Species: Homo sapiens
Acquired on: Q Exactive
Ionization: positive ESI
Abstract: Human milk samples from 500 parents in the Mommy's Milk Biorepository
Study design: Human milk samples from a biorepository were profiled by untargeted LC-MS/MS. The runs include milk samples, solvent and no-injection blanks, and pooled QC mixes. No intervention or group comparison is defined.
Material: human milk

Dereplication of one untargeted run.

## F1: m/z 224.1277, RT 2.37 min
224.1279 (100) <C12H18NO3+ (precursor)>
165.0549 (39) <C9H9O3+>
93.0700 (31) <C7H9+>
121.0648 (23) <C8H9O+>
58.0656 (15) <C3H8N+>
79.0544 (15) <C6H7+>
155.9747 (13)
60.0812 (12) <C3H10N+>
81.0337 (8) <C5H5O+>
108.9238 (6)
137.9644 (6)
210.8276 (6)
91.0543 (6) <C7H7+>
177.9562 (5)
110.0601 (5) <C6H8NO+>
100.1120 (5) <C6H14N+>
101.1326 (5)
194.7818 (5)
105.0699 (5) <C8H9+>
80.0616 (5)
147.9004 (5)
79.0622 (5)
-> The ion is C12H18NO3+. Estimated probability 1.00.

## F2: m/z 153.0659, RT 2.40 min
108.0444 (100) <C6H6NO+>
126.0550 (70) <C6H8NO2+>
125.0710 (47) <C6H9N2O+>
80.0497 (15) <C5H6N+>
107.0604 (15) <C6H7N2+>
59.0734 (15)
58.0656 (14)
136.0758 (14)
153.0659 (13) <C7H9N2O2+ (precursor)>
108.0808 (8)
130.0169 (7)
81.0337 (7) <C5H5O+>
135.0918 (6)
98.0602 (5) <C5H8NO+>
68.0498 (5) <C4H6N+>
109.0478 (4)
135.0553 (4) <C7H7N2O+>
102.0219 (4)
110.0601 (4)
109.0284 (4)
83.0493 (3)
96.0807 (3)
-> Ion C7H9N2O2+, likely [M+H]+ of C7H8N2O2; structure open. Estimated probability 0.85.

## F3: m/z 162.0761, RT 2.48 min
116.0707 (100) <C5H10NO2+>
134.0812 (43) <C5H12NO3+>
85.0286 (28) <C4H5O2+>
144.0657 (24) <C6H10NO3+>
162.0764 (22) <C6H12NO4+ (precursor)>
73.0288 (21) <C3H5O2+>
74.0603 (17) <C3H8NO+>
117.0546 (17) <C5H9O3+>
61.0289 (15) <C2H5O2+>
72.0447 (14) <C3H6NO+>
60.0449 (14) <C2H6NO+>
69.0339 (11) <C4H5O+>
99.0440 (10) <C5H7O2+>
70.0655 (9) <C4H8N+>
89.0597 (8) <C4H9O2+>
97.0285 (8) <C5H5O2+>
84.0446 (7) <C4H6NO+>
84.9598 (7)
55.0547 (7) <C4H7+>
75.0443 (6) <C3H7O2+>
88.0757 (6) <C4H10NO+>
98.0600 (6) <C5H8NO+>
-> The ion is C6H12NO4+. Estimated probability 1.00.

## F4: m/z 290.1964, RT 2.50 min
198.1489 (100) <C11H20NO2+>
170.1177 (28) <C9H16NO2+>
152.1071 (19) <C9H14NO+>
124.1121 (17) <C8H14N+>
199.1523 (13)
272.1859 (9) <C14H26NO4+>
107.0856 (6) <C8H11+>
129.0546 (5) <C6H9O3+>
79.0544 (4)
170.1540 (3)
125.0962 (3)
171.1214 (3)
135.0802 (3)
153.0912 (3)
72.0447 (2)
216.1595 (2)
125.1155 (1)
153.1104 (1)
97.1012 (1)
83.0856 (1)
-> The ion is C14H28NO5+. Estimated probability 0.96.

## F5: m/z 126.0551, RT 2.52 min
126.0550 (100) <C6H8NO2+ (precursor)>
108.0444 (55) <C6H6NO+>
84.9598 (23)
80.0497 (7) <C5H6N+>
109.0285 (5) <C6H5O2+>
81.0337 (5) <C5H5O+>
109.0478 (4)
102.9703 (3)
107.0604 (3)
56.9653 (1)
98.0602 (1)
120.9809 (1)
83.0493 (1)
70.0654 (1)
-> Ion C6H8NO2+, likely [M+H]+ of C6H7NO2; structure open. Class: Phenols. Estimated probability 0.96.
Chance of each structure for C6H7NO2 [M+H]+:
4-aminobenzene-1,3-diol, Nc1ccc(O)cc1O 0.11
4-Aminocatechol, Nc1ccc(O)c(O)c1 0.11
3-aminobenzene-1,2-diol, Nc1cccc(O)c1O 0.07
2-aminobenzene-1,3-diol, Nc1c(O)cccc1O 0.05
aminohydroquinone, Nc1cc(O)ccc1O 0.04
not listed 0.62

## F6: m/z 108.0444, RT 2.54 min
108.0445 (100) <C6H6NO+ (precursor)>
80.0497 (76) <C5H6N+>
81.0337 (29) <C5H5O+>
53.0391 (25) <C4H5+>
82.0653 (10)
68.0134 (8) <C3H2NO+>
96.0444 (7)
55.0184 (5) <C3H3O+>
81.0530 (5)
67.0546 (4)
105.0033 (3)
68.0498 (3)
81.0701 (3)
86.9929 (2)
91.8917 (2)
68.9825 (2)
79.0544 (2)
86.0068 (2)
100.0243 (1)
91.0541 (1)
87.0041 (1)
66.0780 (1)
-> The ion is C6H6NO+. Estimated probability 0.99.
Chance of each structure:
3-amino-4-hydroxycyclohexa-2,5-dien-1-one, NC1=CC(=O)C=CC1O as [M+H-H2O]+ 0.18
Pyridine-3-carbaldehyde, O=Cc1cccnc1 as [M+H]+ 0.05
not listed 0.77

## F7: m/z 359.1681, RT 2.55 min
359.1679 (100) <C15H28NaO8+ (precursor)>
85.0286 (14) <C4H5O2+>
145.0497 (12) <C6H9O4+>
91.0390 (10) <C3H7O3+>
163.0603 (7) <C6H11O5+>
127.0390 (7) <C6H7O3+>
97.0285 (5) <C5H5O2+>
61.0288 (2) <C2H5O2+>
73.0288 (2) <C3H5O2+>
325.1131 (1)
74.0968 (1)
187.8770 (1)
279.1576 (1) <C14H24NaO4+>
340.7581 (1)
201.7997 (1)
124.8717 (1)
85.1071 (1)
91.8909 (1)
52.9149 (1)
-> Ion C15H28NaO8+, likely [M+Na]+ of C15H28O8; structure open. Class: Glycerolipids. This ion alone may not settle the call. Estimated probability 0.92.

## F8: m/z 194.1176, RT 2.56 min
194.1177 (100) <C11H16NO2+ (precursor)>
135.0441 (62) <C8H7O2+>
58.0656 (16) <C3H8N+>
89.0598 (13)
98.0601 (8) <C5H8NO+>
148.0759 (7) <C9H10NO+>
176.0704 (7)
149.0598 (6) <C9H9O2+>
108.0443 (6) <C6H6NO+>
178.0866 (6) <C10H12NO2+>
149.9611 (5)
126.0552 (5) <C6H8NO2+>
150.0550 (5) <C8H8NO2+>
81.0336 (5) <C5H5O+>
111.0442 (5) <C6H7O2+>
136.0479 (5)
150.0912 (5) <C9H12NO+>
175.0868 (4)
105.0698 (4) <C8H9+>
63.0545 (4)
131.9509 (4)
59.0496 (4) <C3H7O+>
-> The ion is C11H16NO2+. Estimated probability 0.99.
Chance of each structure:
(3-carboxyphenyl)methyl-trimethylazanium, C[N+](C)(C)Cc1cccc(C(=O)O)c1 as [M]+ 0.22
(4-carboxyphenyl)methyl-trimethylazanium, C[N+](C)(C)Cc1ccc(C(=O)O)cc1 as [M]+ 0.15
1,3-Benzodioxolylbutanamine, CCC(N)Cc1ccc2c(c1)OCO2 as [M+H]+ 0.08
C[N+](C)(C)Cc1ccc2c(c1)OCO2 as [M]+ (in silico) 0.03
not listed 0.52

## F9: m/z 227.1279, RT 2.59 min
227.1279 (100) <C12H19O4+ (precursor)>
125.0962 (50) <C8H13O+>
97.1012 (39) <C7H13+>
189.1122 (21) <C9H17O4+>
67.0546 (19) <C5H7+>
109.1012 (15) <C8H13+>
107.0855 (13) <C8H11+>
55.0548 (13) <C4H7+>
171.1015 (12) <C9H15O3+>
83.0857 (10) <C6H11+>
90.9767 (10)
79.0545 (9) <C6H7+>
153.0911 (8) <C9H13O2+>
135.0805 (7) <C9H11O+>
81.0701 (7) <C6H9+>
180.1385 (5)
93.0699 (4) <C7H9+>
126.0996 (4)
100.1122 (4)
123.0804 (3) <C8H11O+>
69.0339 (3) <C4H5O+>
143.1065 (3) <C8H15O2+>
-> The ion is C12H19O4+. Estimated probability 1.00.

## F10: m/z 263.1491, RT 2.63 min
227.1280 (100) <C12H19O4+>
125.0962 (95) <C8H13O+>
97.1013 (76) <C7H13+>
245.1385 (73) <C12H21O5+>
189.1122 (70) <C9H17O4+>
171.1017 (39) <C9H15O3+>
107.0856 (20) <C8H11+>
83.0857 (20) <C6H11+>
228.1314 (15)
55.0548 (14) <C4H7+>
67.0546 (11) <C5H7+>
246.1419 (10)
135.0805 (10) <C9H11O+>
126.0995 (9)
153.0910 (8) <C9H13O2+>
109.1012 (8) <C8H13+>
190.1155 (7)
79.0545 (7) <C6H7+>
143.1067 (7) <C8H15O2+>
81.0701 (6) <C6H9+>
98.1046 (6)
69.0338 (6) <C4H5O+>
-> Level 3: C12H22O6 | [M+H]+ | MG 9:1;O2 or isomer. Class: monoacylglycerol.

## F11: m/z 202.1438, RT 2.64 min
184.1332 (100) <C10H18NO2+>
139.0753 (53) <C8H11O2+>
156.1384 (30) <C9H18NO+>
111.0805 (18) <C7H11O+>
72.0446 (14) <C3H6NO+>
185.1366 (13)
202.1438 (5) <C10H20NO3+ (precursor)>
140.0788 (4)
128.1433 (3)
126.0551 (3)
167.1066 (3)
175.0865 (3)
157.1419 (3)
95.0492 (3)
107.0855 (2)
160.0758 (2)
121.1009 (2)
83.0857 (2)
142.1228 (2)
71.0495 (2)
81.0337 (2)
149.0962 (2)
-> Ion C10H20NO3+, likely [M+H]+ of C10H19NO3; structure open. Class: Fatty Acyls. Estimated probability 0.88.
Chance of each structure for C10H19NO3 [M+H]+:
8-(dimethylamino)-8-oxooctanoic acid, CN(C)C(=O)CCCCCCC(=O)O (in silico) 0.19
not listed 0.81

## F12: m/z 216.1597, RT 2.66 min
198.1489 (100) <C11H20NO2+>
170.1176 (33) <C9H16NO2+>
124.1121 (22) <C8H14N+>
152.1071 (21) <C9H14NO+>
199.1524 (12)
107.0856 (9) <C8H11+>
170.1540 (5) <C10H20NO+>
72.0447 (5) <C3H6NO+>
81.0337 (4)
79.0545 (4)
171.1210 (4)
153.0910 (3)
125.0961 (3)
135.0805 (3)
153.1104 (2)
57.0704 (2)
97.1013 (2)
125.1155 (2)
111.0441 (1)
155.0701 (1)
216.1594 (1) <C11H22NO3+ (precursor)>
109.1012 (1)
-> Ion C11H22NO3+, likely [M+H]+ of C11H21NO3; structure open. Estimated probability 0.95.
Chance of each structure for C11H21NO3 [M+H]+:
9-(ethylamino)-9-oxononanoic acid, CCNC(=O)CCCCCCCC(=O)O (in silico) 0.08
CN(C)C(=O)CCCCCCCC(=O)O (in silico) 0.04
not listed 0.88

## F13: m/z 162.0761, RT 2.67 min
116.0707 (100) <C5H10NO2+>
134.0812 (61) <C5H12NO3+>
144.0656 (44) <C6H10NO3+>
89.0598 (35) <C4H9O2+>
162.0760 (33) <C6H12NO4+ (precursor)>
73.0287 (27) <C3H5O2+>
57.0703 (27) <C4H9+>
74.0603 (22) <C3H8NO+>
85.0284 (22) <C4H5O2+>
117.0547 (18) <C5H9O3+>
96.0445 (16) <C5H6NO+>
60.0449 (14) <C2H6NO+>
55.0547 (14) <C4H7+>
99.0441 (12) <C5H7O2+>
72.0447 (11) <C3H6NO+>
61.0289 (11) <C2H5O2+>
69.0338 (10) <C4H5O+>
70.0655 (10) <C4H8N+>
97.0283 (10) <C5H5O2+>
126.0549 (9) <C6H8NO2+>
98.0601 (9) <C5H8NO+>
84.9598 (9)
-> The ion is C6H12NO4+. Estimated probability 1.00.

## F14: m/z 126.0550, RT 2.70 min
126.0550 (100) <C6H8NO2+ (precursor)>
108.0444 (54) <C6H6NO+>
84.9598 (23)
80.0497 (7) <C5H6N+>
81.0337 (5) <C5H5O+>
109.0285 (5) <C6H5O2+>
109.0478 (4)
102.9703 (3)
107.0604 (3)
56.9653 (1)
120.9808 (1)
98.0601 (1)
83.0493 (1)
70.0655 (1)
55.0547 (1)
-> Ion C6H8NO2+, likely [M+H]+ of C6H7NO2; structure open. Class: Phenols. Estimated probability 0.96.
Chance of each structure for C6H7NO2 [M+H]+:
4-aminobenzene-1,3-diol, Nc1ccc(O)cc1O 0.11
4-Aminocatechol, Nc1ccc(O)c(O)c1 0.11
3-aminobenzene-1,2-diol, Nc1cccc(O)c1O 0.07
2-aminobenzene-1,3-diol, Nc1c(O)cccc1O 0.05
aminohydroquinone, Nc1cc(O)ccc1O 0.04
not listed 0.62

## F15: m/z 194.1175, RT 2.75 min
194.1177 (100) <C11H16NO2+ (precursor)>
135.0441 (51) <C8H7O2+>
58.0657 (21) <C3H8N+>
135.1169 (21) <C10H15+>
89.0598 (16)
176.0708 (13)
98.0602 (9) <C5H8NO+>
59.0496 (8) <C3H7O+>
107.0855 (8) <C8H11+>
178.0861 (7) <C10H12NO2+>
150.0913 (7) <C9H12NO+>
108.0443 (6) <C6H6NO+>
93.0701 (6) <C7H9+>
126.0551 (6) <C6H8NO2+>
81.0337 (6) <C5H5O+>
177.1018 (5)
136.0475 (5)
121.1013 (5) <C9H13+>
136.0753 (5) <C8H10NO+>
150.0548 (5) <C8H8NO2+>
94.0651 (5) <C6H8N+>
177.1641 (5)
-> Best ion formula, uncertain: C11H16NO2+. Estimated probability 0.90.

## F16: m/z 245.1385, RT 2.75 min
125.0962 (100) <C8H13O+>
97.1012 (94) <C7H13+>
245.1385 (65) <C12H21O5+ (precursor)>
189.1122 (58) <C9H17O4+>
171.1016 (39) <C9H15O3+>
227.1279 (39) <C12H19O4+>
107.0856 (25) <C8H11+>
55.0548 (25) <C4H7+>
83.0857 (25) <C6H11+>
67.0546 (15) <C5H7+>
57.0340 (15) <C3H5O+>
135.0804 (10) <C9H11O+>
81.0701 (10) <C6H9+>
126.0995 (10)
79.0545 (9) <C6H7+>
153.0911 (9) <C9H13O2+>
98.1046 (8)
69.0339 (7) <C4H5O+>
190.1155 (6)
143.1067 (6) <C8H15O2+>
93.0700 (5) <C7H9+>
109.1012 (5) <C8H13+>
-> The ion is C12H21O5+. Estimated probability 0.99.

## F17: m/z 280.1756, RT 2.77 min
227.1279 (100) <C12H19O4+>
245.1385 (84) <C12H21O5+>
125.0961 (60) <C8H13O+>
189.1121 (48) <C9H17O4+>
97.1012 (39) <C7H13+>
171.1016 (34) <C9H15O3+>
228.1313 (16)
246.1418 (12)
83.0857 (10) <C6H11+>
107.0855 (10) <C8H11+>
55.0547 (7) <C4H7+>
126.0994 (5)
135.0804 (5) <C9H11O+>
153.0910 (5) <C9H13O2+>
190.1154 (5)
67.0546 (5) <C5H7+>
143.1067 (4) <C8H15O2+>
172.1050 (3)
69.0338 (3)
98.1046 (3)
79.0544 (3)
81.0700 (3)
-> Ion C12H26NO6+, likely [M+NH4]+ of C12H22O6; structure open. Estimated probability 1.00.

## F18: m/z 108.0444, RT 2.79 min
108.0444 (100) <C6H6NO+ (precursor)>
80.0497 (74) <C5H6N+>
81.0337 (29) <C5H5O+>
53.0391 (27) <C4H5+>
82.0653 (10)
67.0546 (7)
68.0135 (7) <C3H2NO+>
55.0184 (6) <C3H3O+>
96.0445 (5)
105.0033 (4)
68.0498 (3)
81.0701 (3)
100.0244 (2)
54.0424 (2)
51.0235 (1)
87.0042 (1)
86.9929 (1)
50.0309 (1)
80.1046 (1)
-> The ion is C6H6NO+. Estimated probability 0.99.

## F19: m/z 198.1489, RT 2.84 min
72.0447 (100) <C3H6NO+>
198.1489 (82) <C11H20NO2+ (precursor)>
170.1540 (65) <C10H20NO+>
107.0856 (52) <C8H11+>
125.0961 (37) <C8H13O+>
153.0911 (31) <C9H13O2+>
135.0804 (26) <C9H11O+>
114.0914 (13) <C6H12NO+>
79.0545 (13) <C6H7+>
171.1572 (11)
97.1012 (10) <C7H13+>
180.1382 (10) <C11H18NO+>
93.0699 (7) <C7H9+>
100.0756 (7) <C5H10NO+>
55.0547 (7) <C4H7+>
85.0285 (7) <C4H5O2+>
67.0546 (7) <C5H7+>
83.0856 (7) <C6H11+>
81.0701 (6) <C6H9+>
69.0702 (6) <C5H9+>
181.0969 (6)
163.0867 (6)
-> The ion is C11H20NO2+. Estimated probability 1.00.

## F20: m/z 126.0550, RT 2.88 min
126.0550 (100) <C6H8NO2+ (precursor)>
108.0444 (55) <C6H6NO+>
84.9598 (14)
80.0497 (8) <C5H6N+>
81.0337 (5) <C5H5O+>
109.0285 (4) <C6H5O2+>
109.0478 (4)
107.0604 (3)
102.9703 (2)
98.0602 (1)
55.0548 (1)
83.0493 (1)
56.9653 (1)
70.0654 (1)
56.0500 (1)
-> Ion C6H8NO2+, likely [M+H]+ of C6H7NO2; structure open. Class: Phenols. Estimated probability 0.96.
Chance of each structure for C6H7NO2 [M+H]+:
4-aminobenzene-1,3-diol, Nc1ccc(O)cc1O 0.11
4-Aminocatechol, Nc1ccc(O)c(O)c1 0.11
3-aminobenzene-1,2-diol, Nc1cccc(O)c1O 0.07
2-aminobenzene-1,3-diol, Nc1c(O)cccc1O 0.05
aminohydroquinone, Nc1cc(O)ccc1O 0.04
not listed 0.62

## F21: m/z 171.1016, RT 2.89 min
97.1013 (100) <C7H13+>
55.0548 (96) <C4H7+>
100.1121 (73)
83.0857 (67) <C6H11+>
125.0962 (30) <C8H13O+>
72.0447 (27)
107.0856 (25) <C8H11+>
89.0710 (22)
67.0546 (21) <C5H7+>
79.0544 (21) <C6H7+>
81.0701 (20) <C6H9+>
126.0551 (15)
142.1465 (15)
69.0702 (14) <C5H9+>
127.0390 (11) <C6H7O3+>
109.1012 (10) <C8H13+>
55.0184 (10) <C3H3O+>
69.0338 (9) <C4H5O+>
83.0493 (8) <C5H7O+>
98.1045 (8)
93.0699 (7) <C7H9+>
72.0811 (7)
-> The ion is C9H15O3+. Estimated probability 1.00.

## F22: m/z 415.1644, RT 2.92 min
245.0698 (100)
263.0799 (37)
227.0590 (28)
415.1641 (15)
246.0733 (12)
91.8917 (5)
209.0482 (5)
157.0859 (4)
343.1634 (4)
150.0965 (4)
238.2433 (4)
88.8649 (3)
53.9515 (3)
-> Unassigned.

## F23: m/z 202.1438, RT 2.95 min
170.1177 (100) <C9H16NO2+>
125.0962 (53) <C8H13O+>
97.1013 (42) <C7H13+>
107.0856 (42) <C8H11+>
135.0805 (27) <C9H11O+>
152.1072 (19) <C9H14NO+>
142.1227 (17) <C8H16NO+>
153.0910 (17) <C9H13O2+>
151.0753 (15)
123.0805 (14) <C8H11O+>
171.1209 (14)
83.0857 (14) <C6H11+>
124.1123 (13) <C8H14N+>
184.1333 (12) <C10H18NO2+>
79.0545 (10) <C6H7+>
184.1699 (10)
55.0548 (10) <C4H7+>
128.1434 (9) <C8H18N+>
81.0701 (8) <C6H9+>
95.0856 (8) <C7H11+>
202.1439 (8) <C10H20NO3+ (precursor)>
93.0700 (8) <C7H9+>
-> Ion C10H20NO3+, likely [M+H]+ of C10H19NO3; structure open. Class: Fatty Acyls. Estimated probability 0.95.
Chance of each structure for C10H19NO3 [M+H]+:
methyl 9-amino-9-oxononanoate, COC(=O)CCCCCCCC(N)=O 0.42
10-amino-10-oxodecanoic acid, NC(=O)CCCCCCCCC(=O)O 0.03
8-amino-3,6-dimethyl-8-oxooctanoic acid, CC(CCC(C)CC(=O)O)CC(N)=O 0.03
not listed 0.52

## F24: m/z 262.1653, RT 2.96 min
245.1385 (100) <C12H21O5+>
198.1489 (66) <C11H20NO2+>
227.1280 (29) <C12H19O4+>
121.1012 (21) <C9H13+>
83.0857 (20) <C6H11+>
216.1595 (19) <C11H22NO3+>
139.1118 (17) <C9H15O+>
246.1421 (15)
111.0805 (15) <C7H11O+>
199.1523 (14)
163.1117 (12) <C11H15O+>
189.1123 (10) <C9H17O4+>
107.0856 (8) <C8H11+>
170.1174 (8) <C9H16NO2+>
135.1169 (8) <C10H15+>
229.1437 (8)
124.1122 (7)
125.0962 (7) <C8H13O+>
109.1013 (7) <C8H13+>
170.1540 (6) <C10H20NO+>
111.1169 (6) <C8H15+>
157.0859 (6) <C8H13O3+>
-> The ion is C12H24NO5+. Estimated probability 1.00.

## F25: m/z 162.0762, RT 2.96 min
116.0707 (100) <C5H10NO2+>
134.0812 (48) <C5H12NO3+>
144.0657 (41) <C6H10NO3+>
73.0287 (34) <C3H5O2+>
162.0760 (24) <C6H12NO4+ (precursor)>
85.0285 (20) <C4H5O2+>
74.0604 (20) <C3H8NO+>
117.0549 (18) <C5H9O3+>
88.0758 (13) <C4H10NO+>
72.0447 (13) <C3H6NO+>
61.0289 (13) <C2H5O2+>
60.0449 (12) <C2H6NO+>
70.0655 (11) <C4H8N+>
97.0285 (9) <C5H5O2+>
96.0444 (9) <C5H6NO+>
99.0442 (9) <C5H7O2+>
98.0602 (8) <C5H8NO+>
126.0549 (8) <C6H8NO2+>
145.0760 (7)
69.0338 (7) <C4H5O+>
89.0597 (7) <C4H9O2+>
117.0742 (6)
-> The ion is C6H12NO4+. Estimated probability 1.00.
